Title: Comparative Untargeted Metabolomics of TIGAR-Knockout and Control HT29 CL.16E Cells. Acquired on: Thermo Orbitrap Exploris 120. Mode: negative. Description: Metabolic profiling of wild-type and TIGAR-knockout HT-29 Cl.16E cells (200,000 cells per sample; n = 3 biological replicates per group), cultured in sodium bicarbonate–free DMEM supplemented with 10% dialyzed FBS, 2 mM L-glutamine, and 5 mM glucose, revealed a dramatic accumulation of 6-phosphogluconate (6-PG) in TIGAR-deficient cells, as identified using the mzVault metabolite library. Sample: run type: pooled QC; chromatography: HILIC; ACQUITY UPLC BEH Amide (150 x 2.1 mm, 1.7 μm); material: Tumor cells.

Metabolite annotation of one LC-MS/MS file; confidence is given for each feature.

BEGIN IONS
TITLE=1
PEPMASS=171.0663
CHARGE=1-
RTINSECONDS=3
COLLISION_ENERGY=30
41.9986 47
73.0295 63 C3H5O2-
85.0295 17 C4H5O2-
114.0199 22
127.0765 100 C7H11O2-
147.9906 11
171.0662 83 C8H11O4- (precursor)
END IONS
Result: Likely formula C8H12O4 ([M-H]-, ion C8H11O4-). Estimated probability 0.98.

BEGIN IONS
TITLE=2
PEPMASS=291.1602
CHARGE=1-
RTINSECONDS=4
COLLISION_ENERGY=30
61.9883 17
80.9652 31
121.0296 57 C7H5O2-
126.0560 15
134.0373 54 C8H6O2-•
139.1130 24 C9H15O-
141.1286 100 C9H17O-
165.0666 6
174.9300 7
202.0788 94
203.0864 40
241.9101 10
247.1705 13 C16H23O2-
291.1616 17 C17H23O4- (precursor)
END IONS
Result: Composition C17H23O4-; not identified further. Likely class: Benzene and substituted derivatives. Estimated probability 1.00.

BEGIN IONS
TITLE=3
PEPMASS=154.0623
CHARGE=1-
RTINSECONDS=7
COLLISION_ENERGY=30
41.9986 100 CNO-
67.0311 25 C3H3N2-
68.0142 36 C3H2NO-
110.0256 36 C5H4NO2-
111.0200 54 C4H3N2O2-
112.0407 25 C5H6NO2-
112.0521 33 C4H6N3O-
END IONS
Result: Composition C6H8N3O2-; not identified further. Estimated probability 0.97.

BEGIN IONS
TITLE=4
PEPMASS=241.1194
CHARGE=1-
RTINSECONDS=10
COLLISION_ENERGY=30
58.0298 17 C2H4NO-
61.9883 16
116.0717 20 C5H10NO2-
126.0561 36 C6H8NO2-
137.0971 20 C9H13O-
141.0669 23 C6H9N2O2-
170.0821 30 C8H12NO3-
180.1028 16 C10H14NO2-
198.1134 100 C10H16NO3-
202.0788 47
203.0862 21
223.1088 99 C11H15N2O3-
224.1148 31
241.1192 82 C11H17N2O4- (precursor)
END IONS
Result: Composition C11H17N2O4-; not identified further. Estimated probability 0.94.

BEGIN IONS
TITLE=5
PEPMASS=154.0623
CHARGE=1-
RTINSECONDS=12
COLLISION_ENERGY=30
41.9986 100 CNO-
83.0139 31 C4H3O2-
83.0358 28
110.0249 35 C5H4NO2-
111.0202 81 C4H3N2O2-
112.0152 38 C3H2N3O2-
112.0411 34 C5H6NO2-
112.0522 45 C4H6N3O-
121.8642 29
127.0261 45
END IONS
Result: Composition C6H8N3O2-; not identified further. Estimated probability 0.98.

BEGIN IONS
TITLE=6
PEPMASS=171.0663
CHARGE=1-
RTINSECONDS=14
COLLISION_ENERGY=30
41.9986 37
73.0296 43 C3H5O2-
85.0295 11 C4H5O2-
114.0196 14
127.0764 100 C7H11O2-
171.0665 51 C8H11O4- (precursor)
END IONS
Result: Likely formula C8H12O4 ([M-H]-, ion C8H11O4-). Estimated probability 0.98.

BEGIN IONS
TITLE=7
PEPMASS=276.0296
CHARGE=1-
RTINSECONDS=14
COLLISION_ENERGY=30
80.9652 35 HO3S-
97.0407 6 C4H5N2O-
110.0361 7 C4H4N3O-
121.0295 5 C7H5O2-
134.0373 9
139.0515 6 C6H7N2O2-
149.0357 6 C7H5N2O2-
166.0622 100 C7H8N3O2-
167.0461 5 C7H7N2O3-
167.0654 5
194.0573 20 C8H8N3O3-
195.0412 11 C8H7N2O4-
202.0788 23
203.0863 11
END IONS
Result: Best ion formula, uncertain: C8H10N3O6S-. Estimated probability 0.75.

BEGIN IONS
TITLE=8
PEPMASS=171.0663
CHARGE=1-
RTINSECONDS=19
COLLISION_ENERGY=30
41.9986 39
66.0099 9
73.0249 9
73.0294 49 C3H5O2-
100.0397 10
127.0764 100 C7H11O2-
146.1735 10
171.0663 56 C8H11O4- (precursor)
END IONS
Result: Likely formula C8H12O4 ([M-H]-, ion C8H11O4-). Estimated probability 0.93.

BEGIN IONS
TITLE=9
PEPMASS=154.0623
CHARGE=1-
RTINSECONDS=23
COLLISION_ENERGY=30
41.9985 100 CNO-
68.0142 30 C3H2NO-
82.0298 28 C4H4NO-
83.0363 26
84.0089 25 C3H2NO2-
110.0247 46 C5H4NO2-
110.0609 26
111.0200 88 C4H3N2O2-
111.0452 25
112.0152 59 C3H2N3O2-
112.0404 30 C5H6NO2-
112.0516 54 C4H6N3O-
127.0263 36
127.0507 32 C5H7N2O2-
END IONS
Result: Composition C6H8N3O2-; not identified further. Estimated probability 1.00.

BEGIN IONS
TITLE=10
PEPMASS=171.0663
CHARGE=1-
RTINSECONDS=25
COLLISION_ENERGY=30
41.9985 59
43.9184 11
58.9314 11
66.0099 16
73.0294 68 C3H5O2-
85.0299 14 C4H5O2-
114.0202 19
127.0763 100 C7H11O2-
171.0661 66 C8H11O4- (precursor)
END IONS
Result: Likely formula C8H12O4 ([M-H]-, ion C8H11O4-). Estimated probability 0.98.

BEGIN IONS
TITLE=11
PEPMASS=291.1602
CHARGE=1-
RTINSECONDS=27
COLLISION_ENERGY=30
61.9884 22
80.9651 37
121.0294 51 C7H5O2-
126.0559 17
134.0372 61 C8H6O2-•
139.1123 25 C9H15O-
141.1283 100 C9H17O-
147.0090 8
165.0670 8
174.9299 11
202.0788 79
203.0858 40
247.1712 9 C16H23O2-
291.1600 17 C17H23O4- (precursor)
END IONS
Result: Composition C17H23O4-; not identified further. Likely class: Benzene and substituted derivatives. Estimated probability 1.00.

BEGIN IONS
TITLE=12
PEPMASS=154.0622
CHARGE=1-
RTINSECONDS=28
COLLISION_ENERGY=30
41.9985 95 CNO-
68.0143 30 C3H2NO-
82.0298 25 C4H4NO-
83.0362 25
84.0091 30 C3H2NO2-
97.0282 26 C3H3N3O-•
110.0248 44 C5H4NO2-
111.0201 100 C4H3N2O2-
112.0153 59 C3H2N3O2-
112.0406 25 C5H6NO2-
112.0517 53 C4H6N3O-
124.0162 44
127.0261 30
127.0515 27 C5H7N2O2-
END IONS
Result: Composition C6H8N3O2-; not identified further. Estimated probability 1.00.

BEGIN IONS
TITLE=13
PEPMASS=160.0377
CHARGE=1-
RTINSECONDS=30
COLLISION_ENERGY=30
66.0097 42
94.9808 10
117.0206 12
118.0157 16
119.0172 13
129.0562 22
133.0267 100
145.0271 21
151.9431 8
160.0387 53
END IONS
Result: Likely formula C5H3N7 ([M-H]-, ion C5H2N7-). Estimated probability 0.90.
Possible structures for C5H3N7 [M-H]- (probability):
N#CNc1nc(N)nc(C#N)n1 (in silico): 6%
[4-(cyanoamino)-1,3,5-triazin-2-yl]cyanamide, N#CNc1ncnc(NC#N)n1: 6%
none of these: 88%

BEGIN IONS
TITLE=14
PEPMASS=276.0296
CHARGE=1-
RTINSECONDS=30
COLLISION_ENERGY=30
80.9652 38 HO3S-
97.0409 5 C4H5N2O-
110.0360 6 C4H4N3O-
134.0374 8
139.0514 8 C6H7N2O2-
149.0357 6 C7H5N2O2-
166.0622 100 C7H8N3O2-
167.0463 5 C7H7N2O3-
167.0652 6
194.0572 18 C8H8N3O3-
195.0410 9 C8H7N2O4-
202.0788 22
203.0865 10
276.0290 5 C8H10N3O6S- (precursor)
END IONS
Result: Best ion formula, uncertain: C8H10N3O6S-. Estimated probability 0.75.

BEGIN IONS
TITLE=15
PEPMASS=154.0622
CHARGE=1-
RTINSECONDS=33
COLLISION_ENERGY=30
41.9986 100 CNO-
65.9989 38 C3NO-
81.0939 30
83.0256 35 C3H3N2O-
110.0250 34 C5H4NO2-
111.0205 86 C4H3N2O2-
112.0154 38 C3H2N3O2-
124.0159 38 C4H2N3O2-
END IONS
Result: Composition C6H8N3O2-; not identified further. Estimated probability 1.00.

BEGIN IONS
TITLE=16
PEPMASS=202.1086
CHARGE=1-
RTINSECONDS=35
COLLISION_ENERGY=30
79.9574 60
96.9601 26
121.0661 56 C8H9O-
123.0097 20
123.0455 100 C7H7O2-
137.9413 21
END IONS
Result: Composition C9H16NO4-; not identified further. Estimated probability 0.93.

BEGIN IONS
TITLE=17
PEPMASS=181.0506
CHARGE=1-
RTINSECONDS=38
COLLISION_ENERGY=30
65.0396 11 C5H5-
96.9600 9
108.0216 3
109.0294 30 C6H5O2-
137.0606 92 C8H9O2-
138.0195 26
138.0652 4
159.0094 2
181.0504 100 C9H9O4- (precursor)
END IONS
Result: Likely formula C9H10O4 ([M-H]-, ion C9H9O4-). Estimated probability 0.96.

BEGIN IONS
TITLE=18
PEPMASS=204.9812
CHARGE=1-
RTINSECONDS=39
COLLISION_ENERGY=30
79.9573 12
80.9652 14 HO3S-
97.0294 5 C5H5O2-
99.0088 3
125.0244 100 C6H5O3-
126.0278 3
202.0788 25
203.0863 12
204.9812 28 C6H5O6S- (precursor)
END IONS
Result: Likely formula C6H6O6S ([M-H]-, ion C6H5O6S-). Likely class: Organic sulfuric acids and derivatives. Estimated probability 0.94.
Possible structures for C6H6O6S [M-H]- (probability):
Pyrogallol-2-O-sulfate, O=S(=O)(O)Oc1c(O)cccc1O: 6%
4-hydroxycatechol sulfate, O=S(=O)(O)Oc1cc(O)ccc1O: 6%
Pyrogallol-1-O-sulphate, O=S(=O)(O)Oc1cccc(O)c1O: 4%
(3,4-dihydroxyphenyl) hydrogen sulfate, O=S(=O)(O)Oc1ccc(O)c(O)c1 (in silico): 4%
none of these: 80%

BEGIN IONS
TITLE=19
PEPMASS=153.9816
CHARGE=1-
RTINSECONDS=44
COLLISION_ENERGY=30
45.9934 7
66.0350 3
79.9575 4
80.9651 100 HO3S-
96.9600 2
110.0249 4
139.0399 3
153.9816 19 C2H4NO5S- (precursor)
END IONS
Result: Likely formula C2H5NO5S ([M-H]-, ion C2H4NO5S-). Likely class: Organic sulfonic acids and derivatives. Estimated probability 0.99.
Possible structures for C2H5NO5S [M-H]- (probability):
2-nitroethanesulfonic acid, O=[N+]([O-])CCS(=O)(=O)O: 57%
none of these: 43%

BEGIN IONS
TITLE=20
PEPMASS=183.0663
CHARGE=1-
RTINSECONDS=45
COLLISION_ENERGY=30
112.9610 7
139.0763 100 C8H11O2-
140.0797 4
183.0660 93 C9H11O4- (precursor)
END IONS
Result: Likely formula C9H12O4 ([M-H]-, ion C9H11O4-). Estimated probability 0.99.

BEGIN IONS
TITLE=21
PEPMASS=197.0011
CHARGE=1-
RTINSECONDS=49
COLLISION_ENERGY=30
78.9191 7
96.9606 4
125.0163 100 C7H6Cl-
126.0203 8
126.0559 39
152.0277 9
153.0060 7
153.0553 4
153.0923 6
154.9483 4
178.9839 34
END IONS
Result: Likely formula C9H7ClO3 ([M-H]-, ion C9H6ClO3-). Likely class: Benzene and substituted derivatives. Estimated probability 0.93.

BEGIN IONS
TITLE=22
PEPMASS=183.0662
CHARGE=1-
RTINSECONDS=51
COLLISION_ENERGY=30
112.9610 3
139.0764 100 C8H11O2-
140.0797 4
183.0662 97 C9H11O4- (precursor)
END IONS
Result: Likely formula C9H12O4 ([M-H]-, ion C9H11O4-). Estimated probability 0.99.

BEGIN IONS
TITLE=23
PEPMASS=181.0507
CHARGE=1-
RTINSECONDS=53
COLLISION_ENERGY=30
41.9985 3
65.0396 6 C5H5-
71.0139 14 C3H3O2-
78.9188 5
99.9261 4
109.0295 15 C6H5O2-
115.0037 56 C4H3O4-
116.0070 2
137.0608 52 C8H9O2-
138.0194 3
138.0643 2
152.0354 4
159.0095 5
181.0506 100 C9H9O4- (precursor)
END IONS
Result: Composition C9H9O4-; not identified further. Likely class: Carboxylic acids and derivatives. Estimated probability 1.00.

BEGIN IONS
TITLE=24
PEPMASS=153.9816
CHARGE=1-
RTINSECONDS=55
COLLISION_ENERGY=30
41.9985 3
45.9935 7
79.9572 7
80.9651 100 HO3S-
98.0010 4
111.0205 2
139.0399 6
153.9813 17 C2H4NO5S- (precursor)
END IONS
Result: Likely formula C2H5NO5S ([M-H]-, ion C2H4NO5S-). Likely class: Organic sulfonic acids and derivatives. Estimated probability 0.98.
Possible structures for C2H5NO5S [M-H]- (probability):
2-nitroethanesulfonic acid, O=[N+]([O-])CCS(=O)(=O)O: 57%
none of these: 43%

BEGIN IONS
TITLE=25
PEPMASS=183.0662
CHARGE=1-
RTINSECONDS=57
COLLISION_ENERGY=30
112.9611 3
139.0764 100 C8H11O2-
140.0801 5
183.0662 96 C9H11O4- (precursor)
END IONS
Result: Likely formula C9H12O4 ([M-H]-, ion C9H11O4-). Estimated probability 0.99.

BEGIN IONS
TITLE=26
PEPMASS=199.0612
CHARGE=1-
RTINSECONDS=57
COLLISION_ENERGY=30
59.0139 1 C2H3O2-
79.9574 1
96.9601 2
99.0088 7 C4H3O3-
111.0816 1 C7H11O-
127.0135 3
137.0249 1 C7H5O3-
137.0609 1 C8H9O2-
138.9710 2
155.0360 1
155.0713 6 C8H11O3-
180.9810 1
181.0507 5 C9H9O4-
199.0612 100 C9H11O5- (precursor)
END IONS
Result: Likely formula C9H12O5 ([M-H]-, ion C9H11O5-). Estimated probability 0.91.

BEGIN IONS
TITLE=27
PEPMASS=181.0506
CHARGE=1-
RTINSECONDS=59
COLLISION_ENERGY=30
49.9991 2
65.0397 2 C5H5-
71.0139 6 C3H3O2-
77.0687 2
80.9652 3
109.0295 4 C6H5O2-
115.0037 24 C4H3O4-
137.0609 35 C8H9O2-
138.0188 2
159.0089 4
181.0508 100 C9H9O4- (precursor)
END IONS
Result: Composition C9H9O4-; not identified further. Likely class: Carboxylic acids and derivatives. Estimated probability 1.00.

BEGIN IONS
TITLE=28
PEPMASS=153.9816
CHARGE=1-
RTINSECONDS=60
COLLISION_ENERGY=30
41.9986 3
45.9935 7
79.9573 5
80.9651 100 HO3S-
110.0248 3
153.9814 16 C2H4NO5S- (precursor)
END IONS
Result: Likely formula C2H5NO5S ([M-H]-, ion C2H4NO5S-). Likely class: Organic sulfonic acids and derivatives. Estimated probability 0.99.
Possible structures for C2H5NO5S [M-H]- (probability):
2-nitroethanesulfonic acid, O=[N+]([O-])CCS(=O)(=O)O: 58%
none of these: 42%

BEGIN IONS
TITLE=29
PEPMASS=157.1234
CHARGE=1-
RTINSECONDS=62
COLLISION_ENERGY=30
41.9985 2
59.0140 1 C2H3O2-
83.0502 1 C5H7O-
86.0246 1
113.0608 11 C6H9O2-
114.0644 1
128.0505 1
129.0561 1
130.0666 1
134.9731 1
138.9707 1
140.0719 1
141.0453 1
157.1234 100 C9H17O2- (precursor)
END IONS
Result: Likely formula C9H18O2 ([M-H]-, ion C9H17O2-). Estimated probability 0.99.

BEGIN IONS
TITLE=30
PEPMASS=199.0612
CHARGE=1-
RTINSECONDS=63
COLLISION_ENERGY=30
79.9575 2
96.9600 1
98.0247 1
99.0087 9 C4H3O3-
111.0813 1 C7H11O-
119.0502 2 C8H7O-
126.0567 1
127.0134 8
137.0247 1 C7H5O3-
138.9705 1
155.0346 1 C7H7O4-
155.0710 6 C8H11O3-
181.0504 5 C9H9O4-
199.0612 100 C9H11O5- (precursor)
END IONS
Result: Likely formula C9H12O5 ([M-H]-, ion C9H11O5-). Estimated probability 0.91.

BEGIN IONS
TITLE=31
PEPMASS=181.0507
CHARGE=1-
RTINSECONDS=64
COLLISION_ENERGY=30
45.9933 2
71.0139 2 C3H3O2-
80.9650 3
96.9601 1
115.0037 11 C4H3O4-
122.9756 1
137.0370 2
137.0607 29 C8H9O2-
138.0194 3
138.0556 1
138.0656 1
159.0091 3
159.9685 5
181.0505 100 C9H9O4- (precursor)
END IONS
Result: Composition C9H9O4-; not identified further. This ion alone may not settle the call. Estimated probability 0.97.

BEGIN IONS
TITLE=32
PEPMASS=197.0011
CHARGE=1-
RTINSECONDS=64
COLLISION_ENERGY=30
125.0163 100 C7H6Cl-
126.0201 6
126.0561 20
159.9684 3
178.9836 13
END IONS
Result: Likely formula C9H7ClO3 ([M-H]-, ion C9H6ClO3-). Likely class: Benzene and substituted derivatives. Estimated probability 0.95.
Possible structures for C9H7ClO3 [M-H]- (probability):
3-(4-chlorophenyl)-2-oxopropanoic acid, O=C(O)C(=O)Cc1ccc(Cl)cc1: 6%
3-(3-chlorophenyl)-2-oxopropanoic acid, O=C(O)C(=O)Cc1cccc(Cl)c1: 4%
none of these: 90%

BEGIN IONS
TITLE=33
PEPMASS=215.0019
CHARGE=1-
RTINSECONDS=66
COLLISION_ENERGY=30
79.9572 3
80.9650 3
96.9600 5 HO4S-
126.0558 4
135.0452 100 C8H7O2-
136.0485 4
202.0788 41
203.0867 21
215.0015 43 C8H7O5S- (precursor)
END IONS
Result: Likely formula C8H8O5S ([M-H]-, ion C8H7O5S-). Likely class: Organic sulfuric acids and derivatives. Estimated probability 1.00.
Possible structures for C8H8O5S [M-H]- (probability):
(5-ethenyl-2-hydroxyphenyl)oxidanesulfonic acid, C=Cc1ccc(O)c(OS(=O)(=O)O)c1: 17%
none of these: 83%
